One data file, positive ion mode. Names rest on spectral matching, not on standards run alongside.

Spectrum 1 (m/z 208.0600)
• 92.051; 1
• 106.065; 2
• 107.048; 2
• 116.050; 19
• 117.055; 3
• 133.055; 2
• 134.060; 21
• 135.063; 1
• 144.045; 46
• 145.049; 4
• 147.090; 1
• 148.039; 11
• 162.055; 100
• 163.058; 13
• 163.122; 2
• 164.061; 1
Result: Likely formula C10H9NO4 ([M+H]+, ion C10H10NO4+). Likely class: Indoles and derivatives. Retention time: 107 s.
Assigned peaks: 116.050 = C8H6N+ (loss of C2H4O4); 134.060 = C8H8NO+ (loss of C2H2O3); 144.045 = C9H6NO+ (loss of CH2O2 + H2O); 148.039 = C8H6NO2+ (loss of C2H4O2); 162.055 = C9H8NO2+ (loss of CH2O2)
Structure candidates for C10H9NO4 [M+H]+, most likely first: 2-(7-hydroxy-2-oxo-1,3-dihydroindol-3-yl)acetic acid, O=C(O)CC1C(=O)Nc2c(O)cccc21, p=0.14; 2-(6-hydroxy-2-oxo-1,3-dihydroindol-3-yl)acetic acid, O=C(O)CC1C(=O)Nc2cc(O)ccc21, p=0.05; 2-(5-hydroxy-2-oxo-1,3-dihydroindol-3-yl)acetic acid, O=C(O)CC1C(=O)Nc2ccc(O)cc21 (in silico), p=0.03; something else, p=0.78

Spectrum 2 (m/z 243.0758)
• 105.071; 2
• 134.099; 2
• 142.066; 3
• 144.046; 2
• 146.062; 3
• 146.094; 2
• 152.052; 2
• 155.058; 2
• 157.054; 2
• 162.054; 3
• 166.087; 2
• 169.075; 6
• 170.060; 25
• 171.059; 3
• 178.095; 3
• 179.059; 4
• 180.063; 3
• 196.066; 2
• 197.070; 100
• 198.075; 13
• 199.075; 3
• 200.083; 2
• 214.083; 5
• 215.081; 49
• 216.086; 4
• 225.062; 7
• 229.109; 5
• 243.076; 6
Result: Likely formula C13H10N2O3 ([M+H]+, ion C13H11N2O3+). Retention time: 97 s.
Assigned peaks: 169.075 = C11H9N2+ (loss of C2H2O3); 170.060 = C11H8NO+ (loss of C2H3NO2); 197.070 = C12H9N2O+ (loss of CH2O2); 215.081 = C12H11N2O2+ (loss of CO); 243.076 = precursor
Structure candidates for C13H10N2O3 [M+H]+, most likely first: Cc1nc(C(=O)O)cc2c1[nH]c1ccc(O)cc12 (in silico), p=0.08; 5-(6-hydroxy-1H-indol-3-yl)-1H-pyrrole-2-carboxylic acid, O=C(O)c1ccc(-c2c[nH]c3cc(O)ccc23)[nH]1, p=0.04; Cc1nc(C(=O)O)cc2c1[nH]c1cc(O)ccc12 (in silico), p=0.03; 5-(4-hydroxy-1H-indol-3-yl)-1H-pyrrole-2-carboxylic acid, O=C(O)c1ccc(-c2c[nH]c3cccc(O)c23)[nH]1, p=0.03; something else, p=0.82

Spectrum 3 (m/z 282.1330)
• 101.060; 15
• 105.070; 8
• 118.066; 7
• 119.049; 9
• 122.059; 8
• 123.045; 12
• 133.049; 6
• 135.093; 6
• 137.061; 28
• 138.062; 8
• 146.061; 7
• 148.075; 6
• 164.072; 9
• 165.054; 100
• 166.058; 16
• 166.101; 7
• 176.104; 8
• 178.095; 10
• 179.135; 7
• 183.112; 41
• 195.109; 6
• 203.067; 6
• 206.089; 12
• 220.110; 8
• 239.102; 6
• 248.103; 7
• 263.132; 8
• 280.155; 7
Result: Ion formula C14H20NO5+; adduct and structure open. Retention time: 69 s.
Assigned peaks: 101.060 = C5H9O2+; 105.070 = C8H9+; 119.049 = C8H7O+; 123.045 = C7H7O2+; 133.049 = C5H9O4+; 148.075 = C9H10NO+; 165.054 = C9H9O3+

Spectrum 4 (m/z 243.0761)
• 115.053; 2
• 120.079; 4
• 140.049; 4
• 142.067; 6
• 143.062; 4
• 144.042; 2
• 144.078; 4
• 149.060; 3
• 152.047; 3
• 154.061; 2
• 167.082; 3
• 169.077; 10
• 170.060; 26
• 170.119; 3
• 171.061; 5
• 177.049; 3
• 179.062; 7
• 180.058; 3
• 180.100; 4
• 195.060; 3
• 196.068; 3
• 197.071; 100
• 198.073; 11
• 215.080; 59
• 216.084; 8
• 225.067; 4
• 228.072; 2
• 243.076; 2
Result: Likely formula C13H10N2O3 ([M+H]+, ion C13H11N2O3+). Retention time: 129 s.
Assigned peaks: 169.077 = C11H9N2+ (loss of C2H2O3); 170.060 = C11H8NO+ (loss of C2H3NO2); 197.071 = C12H9N2O+ (loss of CH2O2); 215.080 = C12H11N2O2+ (loss of CO); 243.076 = precursor
Structure candidates for C13H10N2O3 [M+H]+, most likely first: Cc1nc(C(=O)O)cc2c1[nH]c1ccc(O)cc12 (in silico), p=0.08; 5-(6-hydroxy-1H-indol-3-yl)-1H-pyrrole-2-carboxylic acid, O=C(O)c1ccc(-c2c[nH]c3cc(O)ccc23)[nH]1, p=0.04; Cc1nc(C(=O)O)cc2c1[nH]c1cc(O)ccc12 (in silico), p=0.03; 5-(4-hydroxy-1H-indol-3-yl)-1H-pyrrole-2-carboxylic acid, O=C(O)c1ccc(-c2c[nH]c3cccc(O)c23)[nH]1, p=0.03; something else, p=0.82

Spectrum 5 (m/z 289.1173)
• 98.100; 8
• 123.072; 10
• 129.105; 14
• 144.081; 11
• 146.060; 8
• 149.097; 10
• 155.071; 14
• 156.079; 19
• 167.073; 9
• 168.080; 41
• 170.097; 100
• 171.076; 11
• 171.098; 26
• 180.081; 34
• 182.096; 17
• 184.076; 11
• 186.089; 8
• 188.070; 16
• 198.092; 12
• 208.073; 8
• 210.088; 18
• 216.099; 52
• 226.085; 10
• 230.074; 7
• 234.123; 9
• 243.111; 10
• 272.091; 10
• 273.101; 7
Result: Likely formula C15H16N2O4 ([M+H]+, ion C15H17N2O4+). Retention time: 163 s.
Assigned peaks: 144.081 = C10H10N+; 146.060 = C9H8NO+; 149.097 = C10H13O+; 168.080 = C12H10N+; 170.097 = C12H12N+; 171.076 = C7H11N2O3+; 180.081 = C13H10N+; 182.096 = C13H12N+; 184.076 = C12H10NO+; 188.070 = C11H10NO2+; 210.088 = C11H14O4+•; 226.085 = C14H12NO2+ (loss of CH5NO2); 272.091 = C15H14NO4+ (loss of NH3)
Structure candidates for C15H16N2O4 [M+H]+, most likely first: O=C(O)CCC1NC(C(=O)O)Cc2c1[nH]c1ccccc21, p=0.49; O=C(O)CCC1(C(=O)O)NCCc2c1[nH]c1ccccc21, p=0.09; something else, p=0.42

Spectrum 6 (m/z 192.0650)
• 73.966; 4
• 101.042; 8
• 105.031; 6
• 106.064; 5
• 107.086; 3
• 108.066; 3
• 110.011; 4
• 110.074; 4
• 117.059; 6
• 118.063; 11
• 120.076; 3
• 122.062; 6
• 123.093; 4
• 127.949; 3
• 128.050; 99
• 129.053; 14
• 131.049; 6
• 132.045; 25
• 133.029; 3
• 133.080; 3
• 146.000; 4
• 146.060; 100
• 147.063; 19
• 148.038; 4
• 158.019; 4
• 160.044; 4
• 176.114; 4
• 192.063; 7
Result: Ion formula C10H10NO3+; adduct and structure open. This ion alone may not settle the call. Retention time: 165 s.
Assigned peaks: 106.064 = C7H8N+ (loss of C3H2O3); 128.050 = C9H6N+ (loss of CH2O2 + H2O); 131.049 = C9H7O+ (loss of CH3NO2); 132.045 = C8H6NO+ (loss of C2H4O2); 146.060 = C9H8NO+ (loss of CH2O2); 192.063 = precursor

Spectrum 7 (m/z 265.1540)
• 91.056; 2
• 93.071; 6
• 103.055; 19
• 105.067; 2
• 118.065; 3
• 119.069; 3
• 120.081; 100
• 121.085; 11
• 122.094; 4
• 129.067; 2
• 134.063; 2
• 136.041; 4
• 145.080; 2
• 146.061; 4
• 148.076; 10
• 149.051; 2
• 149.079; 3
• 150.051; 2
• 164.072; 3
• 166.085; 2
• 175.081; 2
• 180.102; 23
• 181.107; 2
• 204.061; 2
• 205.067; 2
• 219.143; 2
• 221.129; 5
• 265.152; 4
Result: Likely formula C14H20N2O3 ([M+H]+, ion C14H21N2O3+). Likely class: Carboxylic acids and derivatives. Retention time: 98 s.
Assigned peaks: 103.055 = C8H7+; 120.081 = C8H10N+; 148.076 = C9H10NO+; 180.102 = C10H14NO2+ (loss of C4H7NO); 221.129 = C12H17N2O2+ (loss of C2H4O); 265.152 = precursor

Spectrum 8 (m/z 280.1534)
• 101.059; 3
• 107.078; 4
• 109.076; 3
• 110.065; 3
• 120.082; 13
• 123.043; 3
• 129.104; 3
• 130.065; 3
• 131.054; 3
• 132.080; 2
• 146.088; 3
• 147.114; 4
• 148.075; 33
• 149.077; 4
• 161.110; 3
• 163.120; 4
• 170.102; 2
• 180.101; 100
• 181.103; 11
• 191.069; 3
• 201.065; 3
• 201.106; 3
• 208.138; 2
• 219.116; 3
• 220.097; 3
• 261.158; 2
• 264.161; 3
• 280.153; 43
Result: Ion formula C15H22NO4+; adduct and structure open. Retention time: 151 s.
Assigned peaks: 120.082 = C8H10N+; 148.075 = C9H10NO+; 180.101 = C10H14NO2+; 280.153 = precursor

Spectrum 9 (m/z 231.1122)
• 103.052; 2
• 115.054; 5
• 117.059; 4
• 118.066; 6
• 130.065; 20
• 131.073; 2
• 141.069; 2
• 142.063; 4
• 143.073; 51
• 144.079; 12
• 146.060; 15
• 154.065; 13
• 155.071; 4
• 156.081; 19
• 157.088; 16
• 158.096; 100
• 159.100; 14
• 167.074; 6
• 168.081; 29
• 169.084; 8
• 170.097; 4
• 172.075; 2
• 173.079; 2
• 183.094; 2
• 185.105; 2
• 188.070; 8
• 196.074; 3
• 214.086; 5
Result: Putatively Tetrahydroharman-3-carboxylic acid (C13H14N2O2, [M+H]+): CC1NC(C(=O)O)Cc2c1[nH]c1ccccc21. Class: Harmala alkaloids. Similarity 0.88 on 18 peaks. Retention time: 154 s.
Assigned peaks: 130.065 = C9H8N+ indolylmethyl (quinolinium); 143.073 = C10H9N+•; 146.060 = C9H8NO+ (loss of C4H7NO); 154.065 = C11H8N+ (loss of C2H7NO2); 156.081 = C11H10N+ (loss of C2H5NO2); 157.088 = C11H11N+•; 158.096 = C11H12N+ (loss of C2H3NO2); 168.081 = C12H10N+ (loss of CH5NO2); 170.097 = C12H12N+ (loss of CH3NO2); 188.070 = C11H10NO2+ (loss of C2H5N); 214.086 = C13H12NO2+ (loss of NH3)

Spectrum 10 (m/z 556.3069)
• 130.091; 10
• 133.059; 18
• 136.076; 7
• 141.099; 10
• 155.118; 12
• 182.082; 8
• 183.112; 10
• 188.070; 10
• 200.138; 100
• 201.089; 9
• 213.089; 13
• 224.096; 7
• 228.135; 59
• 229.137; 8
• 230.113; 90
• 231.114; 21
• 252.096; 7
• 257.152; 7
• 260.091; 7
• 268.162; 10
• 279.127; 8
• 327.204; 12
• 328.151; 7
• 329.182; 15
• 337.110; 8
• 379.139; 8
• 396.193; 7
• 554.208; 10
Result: Likely formula C24H41N7O8 ([M+H]+, ion C24H42N7O8+). Retention time: 160 s.
Assigned peaks: 136.076 = C8H10NO+; 155.118 = C8H15N2O+; 188.070 = C11H10NO2+; 200.138 = C9H18N3O2+; 201.089 = C9H9N6+; 228.135 = C10H18N3O3+; 230.113 = C9H16N3O4+; 260.091 = C14H14NO4+; 268.162 = C8H22N5O5+; 329.182 = C14H25N4O5+; 337.110 = C9H17N6O8+; 379.139 = C19H23O8+; 396.193 = C22H26N3O4+
Structure candidates for C24H41N7O8 [M+H]+, most likely first: CCC(C)C(NC(=O)C(N)CC(N)=O)C(=O)NC(C(=O)N1CCCC1C(=O)NC(CC(N)=O)C(=O)O)C(C)C (in silico), p=0.14; CC(C)CC(NC(=O)C(N)CC(N)=O)C(=O)NC(C(=O)N1CCCC1C(=O)NC(CC(N)=O)C(=O)O)C(C)C (in silico), p=0.05; CC(NC(=O)CN)C(=O)NC(C(=O)NC(C(=O)N1CCCC1C(=O)NC(CC(N)=O)C(=O)O)C(C)C)C(C)C, p=0.04; something else, p=0.77

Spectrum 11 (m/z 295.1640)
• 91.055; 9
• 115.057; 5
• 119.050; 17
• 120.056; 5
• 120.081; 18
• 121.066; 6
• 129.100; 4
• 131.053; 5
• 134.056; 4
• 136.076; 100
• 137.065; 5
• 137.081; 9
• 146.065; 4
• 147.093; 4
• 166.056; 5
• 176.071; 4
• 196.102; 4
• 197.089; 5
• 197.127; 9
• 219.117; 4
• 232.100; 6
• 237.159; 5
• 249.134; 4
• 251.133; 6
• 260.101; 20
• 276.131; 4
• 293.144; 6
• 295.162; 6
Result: Likely formula C15H22N2O4 ([M+H]+, ion C15H23N2O4+). Likely class: Carboxylic acids and derivatives. Retention time: 92 s.
Assigned peaks: 119.050 = C8H7O+; 120.081 = C8H10N+; 136.076 = C8H10NO+; 237.159 = C13H21N2O2+ (loss of C2H2O2); 295.162 = precursor

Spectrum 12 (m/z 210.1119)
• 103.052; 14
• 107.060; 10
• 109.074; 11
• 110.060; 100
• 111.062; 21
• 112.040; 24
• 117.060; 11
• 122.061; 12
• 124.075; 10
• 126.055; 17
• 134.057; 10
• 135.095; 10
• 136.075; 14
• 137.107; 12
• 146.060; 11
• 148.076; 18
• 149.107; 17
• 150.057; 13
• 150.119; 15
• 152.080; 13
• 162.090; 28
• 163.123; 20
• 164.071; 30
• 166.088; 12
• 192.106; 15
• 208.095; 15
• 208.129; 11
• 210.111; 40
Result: Likely formula C11H15NO3 ([M+H]+, ion C11H16NO3+). Retention time: 30 s.
Assigned peaks: 110.060 = C6H8NO+; 112.040 = C5H6NO2+ (loss of C6H10O); 122.061 = C7H8NO+ (loss of C4H8O2); 124.075 = C7H10NO+ (loss of C4H6O2); 126.055 = C6H8NO2+ (loss of C5H8O); 136.075 = C8H10NO+ (loss of C3H6O2); 146.060 = C9H8NO+ (loss of C2H8O2); 148.076 = C9H10NO+ (loss of C2H6O2); 162.090 = C10H12NO+ (loss of CH4O2); 164.071 = C9H10NO2+ (loss of C2H6O); 210.111 = precursor
Structure candidates for C11H15NO3 [M+H]+, most likely first: p-Lactophenetide, CCOc1ccc(NC(=O)C(C)O)cc1, p=0.25; N-[4-(3-hydroxypropoxy)phenyl]acetamide, CC(=O)Nc1ccc(OCCCO)cc1, p=0.04; something else, p=0.71

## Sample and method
Organism: Homo sapiens
MS platform: maXis
Method: aqueous extract, maXis
Material: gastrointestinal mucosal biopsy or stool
Data set: Human dataset
MassIVE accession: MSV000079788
